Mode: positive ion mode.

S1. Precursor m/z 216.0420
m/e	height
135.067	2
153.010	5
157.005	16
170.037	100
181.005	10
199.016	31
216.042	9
C9H10ClNO3, seen as [M+H]+. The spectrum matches 3-Chlorotyrosine, NC(Cc1ccc(O)c(Cl)c1)C(=O)O (MSI level 2). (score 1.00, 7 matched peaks). Eluted at 7.4 min.
Peak formulas, by exact mass: 153.010 = C8H6ClO+; 157.005 = C7H6ClO2+; 170.037 = C8H9ClNO+; 181.005 = C9H6ClO2+; 199.016 = C9H8ClO3+; 216.042 = C9H11ClNO3+ precursor

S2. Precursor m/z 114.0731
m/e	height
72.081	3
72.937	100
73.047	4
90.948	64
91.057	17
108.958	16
Unknown. Eluted at 7.4 min.

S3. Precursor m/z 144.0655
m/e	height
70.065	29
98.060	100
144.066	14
Likely formula C6H9NO3 ([M+H]+, ion C6H10NO3+). Confidence 0.98. Eluted at 7.1 min.
Peak formulas, by exact mass: 70.065 = C4H8N+; 98.060 = C5H8NO+; 144.066 = C6H10NO3+ precursor

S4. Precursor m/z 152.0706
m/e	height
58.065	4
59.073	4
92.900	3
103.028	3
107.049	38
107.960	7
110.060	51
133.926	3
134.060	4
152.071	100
The ion is C8H10NO2+. Confidence 1.00. Eluted at 7.6 min.
Peak formulas, by exact mass: 107.049 = C7H7O+; 110.060 = C6H8NO+; 134.060 = C8H8NO+; 152.071 = C8H10NO2+ precursor

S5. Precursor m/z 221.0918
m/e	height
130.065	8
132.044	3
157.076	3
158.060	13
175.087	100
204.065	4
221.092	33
Likely formula C11H12N2O3 ([M+H]+, ion C11H13N2O3+). Confidence 0.97. Eluted at 7.5 min.
Candidates for C11H12N2O3 [M+H]+, with the chance of each: Oxindolylalanine, NC(CC1C(=O)Nc2ccccc21)C(=O)O 59%; O=C(O)C1CC2c3ccccc3NOC2N1 4%; 2-(3-amino-2-oxo-3,4-dihydro-1H-quinolin-4-yl)acetic acid, NC1C(=O)Nc2ccccc2C1CC(=O)O 4%; O=C(O)C1CC2(O)c3ccccc3NC2N1 3%; none of these 30%
Peak formulas, by exact mass: 130.065 = C9H8N+; 158.060 = C10H8NO+; 175.087 = C10H11N2O+; 221.092 = C11H13N2O3+ precursor

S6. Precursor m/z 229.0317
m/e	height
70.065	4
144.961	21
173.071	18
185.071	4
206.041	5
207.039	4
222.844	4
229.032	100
Unassigned. Eluted at 7.1 min.

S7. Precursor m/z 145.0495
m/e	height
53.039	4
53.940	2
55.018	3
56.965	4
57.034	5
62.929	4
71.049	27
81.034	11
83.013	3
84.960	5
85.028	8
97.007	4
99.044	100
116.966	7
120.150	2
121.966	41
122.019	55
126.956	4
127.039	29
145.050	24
The ion is C6H9O4+. Confidence 1.00. Eluted at 7.0 min.
Peak formulas, by exact mass: 53.039 = C4H5+; 57.034 = C3H5O+; 71.049 = C4H7O+; 81.034 = C5H5O+; 85.028 = C4H5O2+; 99.044 = C5H7O2+; 127.039 = C6H7O3+; 145.050 = C6H9O4+ precursor

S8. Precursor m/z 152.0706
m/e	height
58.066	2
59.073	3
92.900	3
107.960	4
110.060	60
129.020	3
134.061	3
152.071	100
The ion is C8H10NO2+. Confidence 1.00. Eluted at 7.1 min.
Peak formulas, by exact mass: 110.060 = C6H8NO+; 134.061 = C8H8NO+; 152.071 = C8H10NO2+ precursor

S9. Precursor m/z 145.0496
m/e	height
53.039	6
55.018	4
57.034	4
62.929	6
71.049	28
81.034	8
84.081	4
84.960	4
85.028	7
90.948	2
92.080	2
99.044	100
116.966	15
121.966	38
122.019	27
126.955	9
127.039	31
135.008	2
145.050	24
The ion is C6H9O4+. Confidence 1.00. Eluted at 6.8 min.
Peak formulas, by exact mass: 53.039 = C4H5+; 57.034 = C3H5O+; 71.049 = C4H7O+; 81.034 = C5H5O+; 85.028 = C4H5O2+; 99.044 = C5H7O2+; 127.039 = C6H7O3+; 145.050 = C6H9O4+ precursor

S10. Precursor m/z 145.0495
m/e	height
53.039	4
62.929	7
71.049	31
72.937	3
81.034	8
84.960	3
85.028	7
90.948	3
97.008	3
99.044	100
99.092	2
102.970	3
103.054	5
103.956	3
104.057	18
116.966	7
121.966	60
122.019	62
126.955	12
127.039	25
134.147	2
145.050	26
The ion is C6H9O4+. Confidence 0.99. Eluted at 7.3 min.
Peak formulas, by exact mass: 53.039 = C4H5+; 71.049 = C4H7O+; 81.034 = C5H5O+; 85.028 = C4H5O2+; 99.044 = C5H7O2+; 127.039 = C6H7O3+; 145.050 = C6H9O4+ precursor

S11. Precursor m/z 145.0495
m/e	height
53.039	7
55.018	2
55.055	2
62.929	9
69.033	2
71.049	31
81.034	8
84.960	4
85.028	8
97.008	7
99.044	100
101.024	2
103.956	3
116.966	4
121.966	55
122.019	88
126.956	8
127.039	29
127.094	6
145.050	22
The ion is C6H9O4+. Confidence 1.00. Eluted at 7.7 min.
Peak formulas, by exact mass: 53.039 = C4H5+; 71.049 = C4H7O+; 81.034 = C5H5O+; 85.028 = C4H5O2+; 99.044 = C5H7O2+; 127.039 = C6H7O3+; 145.050 = C6H9O4+ precursor

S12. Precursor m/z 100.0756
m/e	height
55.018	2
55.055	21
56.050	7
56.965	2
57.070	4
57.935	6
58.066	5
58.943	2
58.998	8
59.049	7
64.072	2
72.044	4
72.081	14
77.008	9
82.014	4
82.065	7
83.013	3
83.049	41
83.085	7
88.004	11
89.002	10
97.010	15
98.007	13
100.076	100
The ion is C5H10NO+. Confidence 1.00. Eluted at 6.9 min.
Peak formulas, by exact mass: 55.018 = C3H3O+; 55.055 = C4H7+; 56.050 = C3H6N+; 57.070 = C4H9+; 58.066 = C3H8N+; 59.049 = C3H7O+; 72.044 = C3H6NO+; 72.081 = C4H10N+; 82.065 = C5H8N+; 83.049 = C5H7O+; 100.076 = C5H10NO+ precursor

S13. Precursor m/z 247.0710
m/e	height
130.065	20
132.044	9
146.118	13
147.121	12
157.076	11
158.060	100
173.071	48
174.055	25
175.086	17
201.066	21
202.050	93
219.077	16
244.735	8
Likely formula C12H10N2O4 ([M+H]+, ion C12H11N2O4+). Confidence 0.85. Eluted at 7.1 min.
Candidates for C12H10N2O4 [M+H]+, with the chance of each: O=C1NC2(C(=O)O)CCC(=O)N2c2ccccc21 15%; none of these 85%
Peak formulas, by exact mass: 130.065 = C9H8N+; 132.044 = C8H6NO+; 157.076 = C10H9N2+; 158.060 = C10H8NO+; 173.071 = C10H9N2O+; 174.055 = C10H8NO2+; 175.086 = C10H11N2O+; 201.066 = C11H9N2O2+; 202.050 = C11H8NO3+; 219.077 = C11H11N2O3+

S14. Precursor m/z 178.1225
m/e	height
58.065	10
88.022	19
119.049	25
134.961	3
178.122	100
The ion is C11H16NO+. Confidence 1.00. Eluted at 7.2 min.
Candidates for C11H16NO [M]+, with the chance of each: trimethyl(phenacyl)azanium, C[N+](C)(C)CC(=O)c1ccccc1 25%; (2-formylphenyl)methyl-trimethylazanium, C[N+](C)(C)Cc1ccccc1C=O 11%; trimethyl-(4-methylbenzoyl)azanium, Cc1ccc(C(=O)[N+](C)(C)C)cc1 5%; none of these 59%
Peak formulas, by exact mass: 58.065 = C3H8N+; 119.049 = C8H7O+; 178.122 = C11H16NO+ precursor

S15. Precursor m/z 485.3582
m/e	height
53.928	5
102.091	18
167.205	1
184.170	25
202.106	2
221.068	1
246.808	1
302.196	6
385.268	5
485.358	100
Likely formula C26H48N2O6 ([M+H]+, ion C26H49N2O6+). Likely class: Piperidines. Confidence 0.98. Eluted at 7.8 min.
Candidates for C26H48N2O6 [M+H]+, with the chance of each: CC1(C)CC(OC(=O)CCC(=O)OC2CC(C)(C)N(CCO)C(C)(C)C2)CC(C)(C)N1CCO 49%; CCON1C(C)(C)CC(OC(=O)CCC(=O)OC2CC(C)(C)N(OCC)C(C)(C)C2)CC1(C)C 5%; none of these 46%
Peak formulas, by exact mass: 102.091 = C5H12NO+; 184.170 = C11H22NO+; 202.106 = C9H16NO4+; 302.196 = C15H28NO5+; 385.268 = C20H37N2O5+; 485.358 = C26H49N2O6+ precursor

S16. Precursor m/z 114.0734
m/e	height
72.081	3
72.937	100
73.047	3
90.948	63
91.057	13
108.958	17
Unassigned. Eluted at 6.8 min.

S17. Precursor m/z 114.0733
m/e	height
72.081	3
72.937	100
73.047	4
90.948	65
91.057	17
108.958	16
Not annotated. Eluted at 7.1 min.

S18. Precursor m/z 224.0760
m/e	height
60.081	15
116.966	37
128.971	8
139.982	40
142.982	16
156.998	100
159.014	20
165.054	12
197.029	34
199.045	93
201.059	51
Not annotated. Eluted at 6.8 min.

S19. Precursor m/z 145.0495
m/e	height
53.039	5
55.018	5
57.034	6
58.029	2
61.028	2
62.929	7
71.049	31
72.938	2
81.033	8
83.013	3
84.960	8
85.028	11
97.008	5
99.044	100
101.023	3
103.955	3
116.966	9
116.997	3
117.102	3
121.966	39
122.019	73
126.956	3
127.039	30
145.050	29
The ion is C6H9O4+. Confidence 1.00. Eluted at 7.5 min.
Peak formulas, by exact mass: 53.039 = C4H5+; 55.018 = C3H3O+; 57.034 = C3H5O+; 71.049 = C4H7O+; 81.033 = C5H5O+; 85.028 = C4H5O2+; 99.044 = C5H7O2+; 127.039 = C6H7O3+; 145.050 = C6H9O4+ precursor

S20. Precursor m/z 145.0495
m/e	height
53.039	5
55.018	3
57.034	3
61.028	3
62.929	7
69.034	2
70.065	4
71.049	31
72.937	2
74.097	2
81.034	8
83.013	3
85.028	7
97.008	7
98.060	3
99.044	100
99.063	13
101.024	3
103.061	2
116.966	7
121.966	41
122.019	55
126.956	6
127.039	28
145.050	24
The ion is C6H9O4+. Confidence 1.00. Eluted at 7.2 min.
Peak formulas, by exact mass: 53.039 = C4H5+; 71.049 = C4H7O+; 81.034 = C5H5O+; 85.028 = C4H5O2+; 99.044 = C5H7O2+; 127.039 = C6H7O3+; 145.050 = C6H9O4+ precursor

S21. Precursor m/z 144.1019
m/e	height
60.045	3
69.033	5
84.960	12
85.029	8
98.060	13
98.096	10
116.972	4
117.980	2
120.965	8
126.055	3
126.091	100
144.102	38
The ion is C7H14NO2+. Confidence 1.00. Eluted at 7.7 min.
Peak formulas, by exact mass: 69.033 = C4H5O+; 85.029 = C4H5O2+; 98.060 = C5H8NO+; 98.096 = C6H12N+; 126.091 = C7H12NO+; 144.102 = C7H14NO2+ precursor

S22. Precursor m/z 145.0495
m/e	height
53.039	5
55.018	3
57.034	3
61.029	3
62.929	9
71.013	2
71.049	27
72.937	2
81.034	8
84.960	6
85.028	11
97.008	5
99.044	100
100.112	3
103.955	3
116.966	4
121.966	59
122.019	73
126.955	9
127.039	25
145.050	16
The ion is C6H9O4+. Confidence 0.99. Eluted at 7.6 min.
Peak formulas, by exact mass: 53.039 = C4H5+; 71.049 = C4H7O+; 81.034 = C5H5O+; 85.028 = C4H5O2+; 99.044 = C5H7O2+; 127.039 = C6H7O3+; 145.050 = C6H9O4+ precursor

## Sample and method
Source: Homo sapiens
Preparation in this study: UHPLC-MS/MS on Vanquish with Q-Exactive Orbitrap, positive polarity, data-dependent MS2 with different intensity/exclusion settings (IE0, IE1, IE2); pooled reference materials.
Material: plasma
Method: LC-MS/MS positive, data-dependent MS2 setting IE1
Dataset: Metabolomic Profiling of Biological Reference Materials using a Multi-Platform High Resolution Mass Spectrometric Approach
